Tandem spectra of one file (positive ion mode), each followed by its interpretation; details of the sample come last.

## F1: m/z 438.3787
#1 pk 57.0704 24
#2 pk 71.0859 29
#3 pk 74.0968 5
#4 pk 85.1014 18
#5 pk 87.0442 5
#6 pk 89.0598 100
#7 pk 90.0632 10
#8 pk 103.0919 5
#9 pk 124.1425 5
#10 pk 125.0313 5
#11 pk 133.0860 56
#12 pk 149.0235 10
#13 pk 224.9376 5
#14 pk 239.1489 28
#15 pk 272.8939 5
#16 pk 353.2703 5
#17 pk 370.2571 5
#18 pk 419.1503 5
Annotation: Ion C23H52NO6+, likely [M+NH4]+ of C23H48O6; structure open. Likely class: Organooxygen compounds. RT = 356 s.
Possible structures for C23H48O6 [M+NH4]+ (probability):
- 2-[2-[2-[2-(2-tridecoxyethoxy)ethoxy]ethoxy]ethoxy]ethanol, CCCCCCCCCCCCCOCCOCCOCCOCCOCCO 0.30
- something else 0.70
Fragment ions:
- m/z 57.0704 C4H9+
- m/z 71.0859 C5H11+
- m/z 85.1014 C6H13+
- m/z 87.0442 C4H7O2+
- m/z 239.1489 C10H23O6+

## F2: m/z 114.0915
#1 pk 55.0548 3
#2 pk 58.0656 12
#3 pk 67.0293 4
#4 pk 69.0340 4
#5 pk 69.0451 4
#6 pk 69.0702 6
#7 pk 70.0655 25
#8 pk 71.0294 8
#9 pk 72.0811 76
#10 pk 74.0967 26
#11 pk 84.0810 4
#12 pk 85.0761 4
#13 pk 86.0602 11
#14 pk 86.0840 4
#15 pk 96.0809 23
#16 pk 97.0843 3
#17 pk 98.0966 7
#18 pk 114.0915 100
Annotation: Composition C6H12NO+; not identified further. RT = 352 s.
Fragment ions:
- m/z 55.0548 C4H7+ loss of C2H5NO
- m/z 58.0656 C3H8N+ loss of C3H4O
- m/z 69.0340 C4H5O+ loss of C2H7N
- m/z 69.0702 C5H9+ loss of CH3NO
- m/z 70.0655 C4H8N+ loss of C2H4O
- m/z 72.0811 C4H10N+ loss of C2H2O
- m/z 84.0810 C5H10N+ loss of CH2O
- m/z 86.0602 C4H8NO+ loss of C2H4
- m/z 96.0809 C6H10N+ loss of H2O
- m/z 114.0915 C6H12NO+ (precursor)

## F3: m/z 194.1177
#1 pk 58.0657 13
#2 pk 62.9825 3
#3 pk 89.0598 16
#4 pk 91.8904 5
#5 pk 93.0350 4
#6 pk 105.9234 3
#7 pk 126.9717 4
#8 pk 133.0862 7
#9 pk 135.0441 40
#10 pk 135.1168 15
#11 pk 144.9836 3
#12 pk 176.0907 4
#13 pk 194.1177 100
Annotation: Composition C11H16NO2+; not identified further. RT = 350 s.
Possible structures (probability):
- (3-carboxyphenyl)methyl-trimethylazanium, C[N+](C)(C)Cc1cccc(C(=O)O)c1 as [M]+ 0.22
- (4-carboxyphenyl)methyl-trimethylazanium, C[N+](C)(C)Cc1ccc(C(=O)O)cc1 as [M]+ 0.17
- 1,3-Benzodioxolylbutanamine, CCC(N)Cc1ccc2c(c1)OCO2 as [M+H]+ 0.11
- C[N+](C)(C)CC(=O)c1ccc(O)cc1 as [M]+ (in silico) 0.03
- something else 0.47
Fragment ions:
- m/z 58.0657 C3H8N+
- m/z 135.0441 C8H7O2+ loss of C3H9N
- m/z 135.1168 C10H15+ loss of CHNO2
- m/z 194.1177 C11H16NO2+ (precursor)

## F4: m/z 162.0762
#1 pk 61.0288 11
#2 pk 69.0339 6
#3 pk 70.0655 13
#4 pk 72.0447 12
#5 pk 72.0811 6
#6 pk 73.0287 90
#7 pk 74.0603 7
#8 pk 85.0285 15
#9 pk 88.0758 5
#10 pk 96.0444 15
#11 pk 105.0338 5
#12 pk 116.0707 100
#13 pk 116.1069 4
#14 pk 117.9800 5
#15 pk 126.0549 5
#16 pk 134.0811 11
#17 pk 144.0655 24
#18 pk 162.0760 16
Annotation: Composition C6H12NO4+; not identified further. RT = 359 s.
Fragment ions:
- m/z 61.0288 C2H5O2+
- m/z 69.0339 C4H5O+ loss of C2H7NO3
- m/z 70.0655 C4H8N+ loss of C2H4O4
- m/z 72.0447 C3H6NO+ loss of C3H6O3
- m/z 72.0811 C4H10N+ loss of C2H2O4
- m/z 73.0287 C3H5O2+ loss of C3H7NO2
- m/z 74.0603 C3H8NO+ loss of C3H4O3
- m/z 85.0285 C4H5O2+ loss of C2H7NO2
- m/z 88.0758 C4H10NO+ loss of C2H2O3
- m/z 96.0444 C5H6NO+ loss of CH6O3
- m/z 116.0707 C5H10NO2+ loss of CH2O2
- m/z 126.0549 C6H8NO2+ loss of 2 H2O
- m/z 134.0811 C5H12NO3+ loss of CO
- m/z 144.0655 C6H10NO3+ loss of H2O
- m/z 162.0760 C6H12NO4+ (precursor)

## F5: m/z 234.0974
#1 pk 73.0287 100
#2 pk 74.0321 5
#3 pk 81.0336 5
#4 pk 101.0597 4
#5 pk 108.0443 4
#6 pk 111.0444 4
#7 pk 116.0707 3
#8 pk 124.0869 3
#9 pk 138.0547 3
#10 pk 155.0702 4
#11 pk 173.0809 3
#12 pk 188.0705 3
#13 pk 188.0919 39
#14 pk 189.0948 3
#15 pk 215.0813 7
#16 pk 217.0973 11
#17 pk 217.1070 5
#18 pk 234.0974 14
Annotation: Composition C9H16NO6+; not identified further. RT = 355 s.
Possible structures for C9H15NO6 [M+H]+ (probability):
- 2-[bis(2-formyloxyethyl)amino]ethyl formate, O=COCCN(CCOC=O)CCOC=O 0.17
- 2-[(1-carboxy-2-methylpropyl)amino]butanedioic acid, CC(C)C(NC(CC(=O)O)C(=O)O)C(=O)O 0.04
- 2-[[(1S)-1-carboxyethyl]amino]hexanedioic acid, CC(NC(CCCC(=O)O)C(=O)O)C(=O)O 0.03
- something else 0.76
Fragment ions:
- m/z 73.0287 C3H5O2+
- m/z 81.0336 C5H5O+
- m/z 101.0597 C5H9O2+
- m/z 108.0443 C6H6NO+
- m/z 188.0919 C8H14NO4+ loss of CH2O2
- m/z 234.0974 C9H16NO6+ (precursor)

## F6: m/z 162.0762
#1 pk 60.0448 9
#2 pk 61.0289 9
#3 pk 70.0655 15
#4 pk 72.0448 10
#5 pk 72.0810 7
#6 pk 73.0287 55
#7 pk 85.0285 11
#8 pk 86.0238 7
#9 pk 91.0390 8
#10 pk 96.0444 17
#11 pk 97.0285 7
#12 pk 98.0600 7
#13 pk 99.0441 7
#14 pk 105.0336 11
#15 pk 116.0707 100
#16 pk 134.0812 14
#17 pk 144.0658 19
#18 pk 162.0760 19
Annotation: Composition C6H12NO4+; not identified further. RT = 338 s.
Fragment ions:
- m/z 60.0448 C2H6NO+
- m/z 61.0289 C2H5O2+
- m/z 70.0655 C4H8N+ loss of C2H4O4
- m/z 72.0448 C3H6NO+ loss of C3H6O3
- m/z 72.0810 C4H10N+ loss of C2H2O4
- m/z 73.0287 C3H5O2+ loss of C3H7NO2
- m/z 85.0285 C4H5O2+ loss of C2H7NO2
- m/z 86.0238 C3H4NO2+ loss of C3H8O2
- m/z 91.0390 C3H7O3+ loss of C3H5NO
- m/z 96.0444 C5H6NO+ loss of CH6O3
- m/z 97.0285 C5H5O2+ loss of CH7NO2
- m/z 98.0600 C5H8NO+ loss of CH2O2 + H2O
- m/z 99.0441 C5H7O2+ loss of CH5NO2
- m/z 116.0707 C5H10NO2+ loss of CH2O2
- m/z 134.0812 C5H12NO3+ loss of CO
- m/z 144.0658 C6H10NO3+ loss of H2O
- m/z 162.0760 C6H12NO4+ (precursor)

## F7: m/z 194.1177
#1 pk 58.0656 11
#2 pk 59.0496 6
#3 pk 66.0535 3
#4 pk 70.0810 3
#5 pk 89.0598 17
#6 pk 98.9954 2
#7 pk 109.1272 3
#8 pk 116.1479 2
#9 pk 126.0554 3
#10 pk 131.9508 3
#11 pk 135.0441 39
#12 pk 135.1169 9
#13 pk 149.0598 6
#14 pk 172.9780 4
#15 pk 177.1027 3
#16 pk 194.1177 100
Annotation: Composition C11H16NO2+; not identified further. RT = 328 s.
Possible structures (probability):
- (3-carboxyphenyl)methyl-trimethylazanium, C[N+](C)(C)Cc1cccc(C(=O)O)c1 as [M]+ 0.22
- (4-carboxyphenyl)methyl-trimethylazanium, C[N+](C)(C)Cc1ccc(C(=O)O)cc1 as [M]+ 0.17
- 1,3-Benzodioxolylbutanamine, CCC(N)Cc1ccc2c(c1)OCO2 as [M+H]+ 0.11
- C[N+](C)(C)CC(=O)c1ccc(O)cc1 as [M]+ (in silico) 0.03
- something else 0.47
Fragment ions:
- m/z 58.0656 C3H8N+
- m/z 59.0496 C3H7O+
- m/z 126.0554 C6H8NO2+ loss of C5H8
- m/z 135.0441 C8H7O2+ loss of C3H9N
- m/z 135.1169 C10H15+ loss of CHNO2
- m/z 149.0598 C9H9O2+ loss of C2H7N
- m/z 194.1177 C11H16NO2+ (precursor)

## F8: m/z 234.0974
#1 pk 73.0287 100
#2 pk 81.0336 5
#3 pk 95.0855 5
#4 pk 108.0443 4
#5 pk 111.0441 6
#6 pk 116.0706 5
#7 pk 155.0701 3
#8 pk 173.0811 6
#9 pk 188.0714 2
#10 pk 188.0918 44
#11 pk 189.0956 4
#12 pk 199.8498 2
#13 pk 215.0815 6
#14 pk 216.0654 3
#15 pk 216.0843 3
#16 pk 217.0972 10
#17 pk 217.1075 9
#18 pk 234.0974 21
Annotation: Composition C9H16NO6+; not identified further. Likely class: Carboxylic acids and derivatives. RT = 332 s.
Possible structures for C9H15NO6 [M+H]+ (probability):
- 2-[bis(2-formyloxyethyl)amino]ethyl formate, O=COCCN(CCOC=O)CCOC=O 0.42
- 3-[bis(2-formyloxyethyl)amino]propanoic acid, O=COCCN(CCOC=O)CCC(=O)O 0.05
- 3-[bis(2-carboxyethyl)amino]propanoic acid, O=C(O)CCN(CCC(=O)O)CCC(=O)O 0.04
- something else 0.49
Fragment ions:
- m/z 73.0287 C3H5O2+
- m/z 81.0336 C5H5O+
- m/z 95.0855 C7H11+
- m/z 111.0441 C6H7O2+
- m/z 116.0706 C5H10NO2+
- m/z 173.0811 C8H13O4+ loss of CH3NO2
- m/z 188.0918 C8H14NO4+ loss of CH2O2
- m/z 234.0974 C9H16NO6+ (precursor)

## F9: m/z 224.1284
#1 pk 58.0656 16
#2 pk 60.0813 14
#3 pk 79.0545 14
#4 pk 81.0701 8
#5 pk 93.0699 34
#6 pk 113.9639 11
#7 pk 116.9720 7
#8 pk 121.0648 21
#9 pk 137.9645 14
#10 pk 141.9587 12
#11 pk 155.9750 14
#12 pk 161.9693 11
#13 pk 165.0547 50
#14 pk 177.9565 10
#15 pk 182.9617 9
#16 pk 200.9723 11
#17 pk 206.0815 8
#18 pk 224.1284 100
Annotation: Composition C12H18NO3+; not identified further. RT = 349 s.
Fragment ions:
- m/z 58.0656 C3H8N+
- m/z 60.0813 C3H10N+
- m/z 79.0545 C6H7+
- m/z 81.0701 C6H9+
- m/z 93.0699 C7H9+
- m/z 121.0648 C8H9O+
- m/z 165.0547 C9H9O3+ loss of C3H9N
- m/z 224.1284 C12H18NO3+ (precursor)

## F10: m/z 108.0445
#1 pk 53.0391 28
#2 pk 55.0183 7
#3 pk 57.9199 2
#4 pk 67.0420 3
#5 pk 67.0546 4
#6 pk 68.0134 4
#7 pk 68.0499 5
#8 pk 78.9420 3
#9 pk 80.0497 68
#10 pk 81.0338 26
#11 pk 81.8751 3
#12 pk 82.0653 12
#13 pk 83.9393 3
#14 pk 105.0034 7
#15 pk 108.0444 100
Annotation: Composition C6H6NO+; not identified further. RT = 348 s.
Possible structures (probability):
- 3-amino-4-hydroxycyclohexa-2,5-dien-1-one, NC1=CC(=O)C=CC1O as [M+H-H2O]+ 0.09
- Pyridine-3-carbaldehyde, O=Cc1cccnc1 as [M+H]+ 0.05
- something else 0.86
Fragment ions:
- m/z 53.0391 C4H5+ loss of C2HNO
- m/z 55.0183 C3H3O+ loss of C3H3N
- m/z 68.0134 C3H2NO+ loss of C3H4
- m/z 80.0497 C5H6N+ loss of CO
- m/z 81.0338 C5H5O+ loss of HCN
- m/z 108.0444 C6H6NO+ (precursor)

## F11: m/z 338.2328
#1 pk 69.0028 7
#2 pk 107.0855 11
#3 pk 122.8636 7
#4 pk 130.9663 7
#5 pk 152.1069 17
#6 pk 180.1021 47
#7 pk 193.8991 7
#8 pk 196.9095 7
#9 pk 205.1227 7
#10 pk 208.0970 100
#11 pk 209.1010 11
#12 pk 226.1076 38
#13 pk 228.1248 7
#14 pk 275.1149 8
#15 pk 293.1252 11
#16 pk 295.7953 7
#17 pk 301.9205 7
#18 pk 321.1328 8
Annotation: Composition C19H32NO4+; not identified further. RT = 342 s.
Possible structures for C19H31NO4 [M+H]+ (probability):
- CCC1C(C(=O)OC(C)(C)C)=C(C)NC(C)=C1C(=O)OC(C)(C)C 0.10
- something else 0.90
Fragment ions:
- m/z 107.0855 C8H11+
- m/z 152.1069 C9H14NO+
- m/z 180.1021 C10H14NO2+
- m/z 205.1227 C13H17O2+
- m/z 208.0970 C11H14NO3+
- m/z 226.1076 C11H16NO4+

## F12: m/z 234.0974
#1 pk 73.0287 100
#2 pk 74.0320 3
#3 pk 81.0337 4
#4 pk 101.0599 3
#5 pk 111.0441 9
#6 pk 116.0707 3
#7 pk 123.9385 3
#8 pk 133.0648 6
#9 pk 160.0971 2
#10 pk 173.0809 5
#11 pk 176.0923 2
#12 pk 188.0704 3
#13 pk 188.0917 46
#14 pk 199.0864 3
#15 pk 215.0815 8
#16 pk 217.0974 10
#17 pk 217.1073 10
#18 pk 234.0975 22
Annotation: Composition C9H16NO6+; not identified further. RT = 344 s.
Possible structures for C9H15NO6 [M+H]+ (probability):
- 2-[bis(2-formyloxyethyl)amino]ethyl formate, O=COCCN(CCOC=O)CCOC=O 0.17
- 2-[(1-carboxy-2-methylpropyl)amino]butanedioic acid, CC(C)C(NC(CC(=O)O)C(=O)O)C(=O)O 0.04
- 2-[[(1S)-1-carboxyethyl]amino]hexanedioic acid, CC(NC(CCCC(=O)O)C(=O)O)C(=O)O 0.03
- something else 0.76
Fragment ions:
- m/z 73.0287 C3H5O2+
- m/z 111.0441 C6H7O2+
- m/z 173.0809 C8H13O4+ loss of CH3NO2
- m/z 188.0917 C8H14NO4+ loss of CH2O2
- m/z 234.0975 C9H16NO6+ (precursor)

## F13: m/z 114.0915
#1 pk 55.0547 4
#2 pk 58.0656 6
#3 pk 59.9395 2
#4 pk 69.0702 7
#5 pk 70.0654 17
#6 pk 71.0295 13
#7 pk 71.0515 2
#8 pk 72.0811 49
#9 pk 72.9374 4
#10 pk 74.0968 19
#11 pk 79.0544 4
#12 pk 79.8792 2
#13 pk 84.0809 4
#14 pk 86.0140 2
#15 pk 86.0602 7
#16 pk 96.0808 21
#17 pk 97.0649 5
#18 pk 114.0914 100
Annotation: Composition C6H12NO+; not identified further. RT = 339 s.
Fragment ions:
- m/z 55.0547 C4H7+ loss of C2H5NO
- m/z 58.0656 C3H8N+ loss of C3H4O
- m/z 69.0702 C5H9+ loss of CH3NO
- m/z 70.0654 C4H8N+ loss of C2H4O
- m/z 72.0811 C4H10N+ loss of C2H2O
- m/z 79.0544 C6H7+ loss of H2O + NH3
- m/z 84.0809 C5H10N+ loss of CH2O
- m/z 86.0602 C4H8NO+ loss of C2H4
- m/z 96.0808 C6H10N+ loss of H2O
- m/z 97.0649 C6H9O+ loss of NH3
- m/z 114.0914 C6H12NO+ (precursor)

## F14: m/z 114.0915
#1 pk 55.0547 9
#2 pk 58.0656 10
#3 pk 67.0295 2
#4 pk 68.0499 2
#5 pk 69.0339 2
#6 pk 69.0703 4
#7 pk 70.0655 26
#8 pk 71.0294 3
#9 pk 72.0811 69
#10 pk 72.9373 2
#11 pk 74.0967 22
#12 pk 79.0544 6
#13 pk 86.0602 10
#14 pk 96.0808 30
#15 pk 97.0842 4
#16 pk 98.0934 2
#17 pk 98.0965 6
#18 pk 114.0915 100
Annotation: Composition C6H12NO+; not identified further. RT = 329 s.
Fragment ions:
- m/z 55.0547 C4H7+ loss of C2H5NO
- m/z 58.0656 C3H8N+ loss of C3H4O
- m/z 69.0703 C5H9+ loss of CH3NO
- m/z 70.0655 C4H8N+ loss of C2H4O
- m/z 72.0811 C4H10N+ loss of C2H2O
- m/z 79.0544 C6H7+ loss of H2O + NH3
- m/z 86.0602 C4H8NO+ loss of C2H4
- m/z 96.0808 C6H10N+ loss of H2O
- m/z 114.0915 C6H12NO+ (precursor)

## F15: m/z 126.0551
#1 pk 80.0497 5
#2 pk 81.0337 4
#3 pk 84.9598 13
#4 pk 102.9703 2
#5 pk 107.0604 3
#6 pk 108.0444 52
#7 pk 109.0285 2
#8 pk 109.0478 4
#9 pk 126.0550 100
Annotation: Ion C6H8NO2+, likely [M+H]+ of C6H7NO2; structure open. Likely class: Phenols. RT = 353 s.
Possible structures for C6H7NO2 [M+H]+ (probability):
- 4-aminobenzene-1,3-diol, Nc1ccc(O)cc1O 0.11
- 4-Aminocatechol, Nc1ccc(O)c(O)c1 0.11
- 3-aminobenzene-1,2-diol, Nc1cccc(O)c1O 0.07
- 2-aminobenzene-1,3-diol, Nc1c(O)cccc1O 0.05
- aminohydroquinone, Nc1cc(O)ccc1O 0.04
- something else 0.62
Fragment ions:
- m/z 80.0497 C5H6N+ loss of CH2O2
- m/z 81.0337 C5H5O+ loss of CH3NO
- m/z 108.0444 C6H6NO+ loss of H2O
- m/z 126.0550 C6H8NO2+ (precursor)

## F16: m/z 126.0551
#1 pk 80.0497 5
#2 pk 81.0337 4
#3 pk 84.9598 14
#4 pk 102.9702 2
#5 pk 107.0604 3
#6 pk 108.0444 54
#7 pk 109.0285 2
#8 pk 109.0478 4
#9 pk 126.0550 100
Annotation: Ion C6H8NO2+, likely [M+H]+ of C6H7NO2; structure open. Likely class: Phenols. RT = 343 s.
Possible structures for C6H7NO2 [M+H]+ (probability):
- 4-aminobenzene-1,3-diol, Nc1ccc(O)cc1O 0.11
- 4-Aminocatechol, Nc1ccc(O)c(O)c1 0.11
- 3-aminobenzene-1,2-diol, Nc1cccc(O)c1O 0.07
- 2-aminobenzene-1,3-diol, Nc1c(O)cccc1O 0.05
- aminohydroquinone, Nc1cc(O)ccc1O 0.04
- something else 0.62
Fragment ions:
- m/z 80.0497 C5H6N+ loss of CH2O2
- m/z 81.0337 C5H5O+ loss of CH3NO
- m/z 108.0444 C6H6NO+ loss of H2O
- m/z 126.0550 C6H8NO2+ (precursor)

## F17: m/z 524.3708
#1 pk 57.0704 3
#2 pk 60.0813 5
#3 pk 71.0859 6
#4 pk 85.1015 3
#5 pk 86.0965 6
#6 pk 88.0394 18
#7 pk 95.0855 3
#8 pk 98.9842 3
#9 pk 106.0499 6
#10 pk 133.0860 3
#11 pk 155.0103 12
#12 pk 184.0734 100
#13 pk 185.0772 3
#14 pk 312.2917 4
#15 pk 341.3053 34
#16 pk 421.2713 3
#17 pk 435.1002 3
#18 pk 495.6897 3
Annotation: Composition C26H55NO7P+; not identified further. Likely class: Glycerophospholipids. RT = 328 s.
Fragment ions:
- m/z 60.0813 C3H10N+
- m/z 71.0859 C5H11+
- m/z 86.0965 C5H12N+
- m/z 88.0394 C3H6NO2+
- m/z 106.0499 C3H8NO3+
- m/z 155.0103 C3H8O5P+
- m/z 184.0734 C5H15NO4P+
- m/z 341.3053 C21H41O3+

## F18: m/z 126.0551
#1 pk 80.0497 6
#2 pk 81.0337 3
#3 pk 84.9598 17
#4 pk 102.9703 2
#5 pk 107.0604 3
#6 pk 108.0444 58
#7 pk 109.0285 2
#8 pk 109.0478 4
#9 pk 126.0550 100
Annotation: Ion C6H8NO2+, likely [M+H]+ of C6H7NO2; structure open. Likely class: Phenols. RT = 331 s.
Possible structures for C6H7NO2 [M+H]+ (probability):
- 4-aminobenzene-1,3-diol, Nc1ccc(O)cc1O 0.11
- 4-Aminocatechol, Nc1ccc(O)c(O)c1 0.11
- 3-aminobenzene-1,2-diol, Nc1cccc(O)c1O 0.07
- 2-aminobenzene-1,3-diol, Nc1c(O)cccc1O 0.05
- aminohydroquinone, Nc1cc(O)ccc1O 0.04
- something else 0.62
Fragment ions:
- m/z 80.0497 C5H6N+ loss of CH2O2
- m/z 81.0337 C5H5O+ loss of CH3NO
- m/z 108.0444 C6H6NO+ loss of H2O
- m/z 126.0550 C6H8NO2+ (precursor)

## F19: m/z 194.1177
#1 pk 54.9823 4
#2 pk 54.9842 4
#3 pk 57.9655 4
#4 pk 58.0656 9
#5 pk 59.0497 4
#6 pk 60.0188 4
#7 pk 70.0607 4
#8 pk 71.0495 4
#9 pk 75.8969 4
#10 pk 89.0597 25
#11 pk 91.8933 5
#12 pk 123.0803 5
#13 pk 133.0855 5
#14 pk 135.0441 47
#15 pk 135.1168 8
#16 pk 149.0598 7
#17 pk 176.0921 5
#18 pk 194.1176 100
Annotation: Composition C11H16NO2+; not identified further. RT = 339 s.
Possible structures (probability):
- (3-carboxyphenyl)methyl-trimethylazanium, C[N+](C)(C)Cc1cccc(C(=O)O)c1 as [M]+ 0.22
- (4-carboxyphenyl)methyl-trimethylazanium, C[N+](C)(C)Cc1ccc(C(=O)O)cc1 as [M]+ 0.17
- 1,3-Benzodioxolylbutanamine, CCC(N)Cc1ccc2c(c1)OCO2 as [M+H]+ 0.11
- C[N+](C)(C)CC(=O)c1ccc(O)cc1 as [M]+ (in silico) 0.03
- something else 0.47
Fragment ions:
- m/z 58.0656 C3H8N+
- m/z 59.0497 C3H7O+
- m/z 71.0495 C4H7O+
- m/z 123.0803 C8H11O+ loss of C3H5NO
- m/z 135.0441 C8H7O2+ loss of C3H9N
- m/z 135.1168 C10H15+ loss of CHNO2
- m/z 149.0598 C9H9O2+ loss of C2H7N
- m/z 194.1176 C11H16NO2+ (precursor)

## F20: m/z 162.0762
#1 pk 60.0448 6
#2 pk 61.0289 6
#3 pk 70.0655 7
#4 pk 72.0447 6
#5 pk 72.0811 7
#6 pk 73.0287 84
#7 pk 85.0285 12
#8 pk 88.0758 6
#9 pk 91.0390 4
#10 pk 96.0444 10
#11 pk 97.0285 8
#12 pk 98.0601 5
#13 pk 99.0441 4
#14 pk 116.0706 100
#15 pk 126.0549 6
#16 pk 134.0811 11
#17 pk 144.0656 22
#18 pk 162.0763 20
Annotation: Composition C6H12NO4+; not identified further. RT = 348 s.
Fragment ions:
- m/z 60.0448 C2H6NO+
- m/z 61.0289 C2H5O2+
- m/z 70.0655 C4H8N+ loss of C2H4O4
- m/z 72.0447 C3H6NO+ loss of C3H6O3
- m/z 72.0811 C4H10N+ loss of C2H2O4
- m/z 73.0287 C3H5O2+ loss of C3H7NO2
- m/z 85.0285 C4H5O2+ loss of C2H7NO2
- m/z 88.0758 C4H10NO+ loss of C2H2O3
- m/z 96.0444 C5H6NO+ loss of CH6O3
- m/z 97.0285 C5H5O2+ loss of CH7NO2
- m/z 98.0601 C5H8NO+ loss of CH2O2 + H2O
- m/z 99.0441 C5H7O2+ loss of CH5NO2
- m/z 116.0706 C5H10NO2+ loss of CH2O2
- m/z 126.0549 C6H8NO2+ loss of 2 H2O
- m/z 134.0811 C5H12NO3+ loss of CO
- m/z 144.0656 C6H10NO3+ loss of H2O
- m/z 162.0763 C6H12NO4+ (precursor)

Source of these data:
Organism: Homo sapiens
MS platform: Q Exactive
Material: human milk
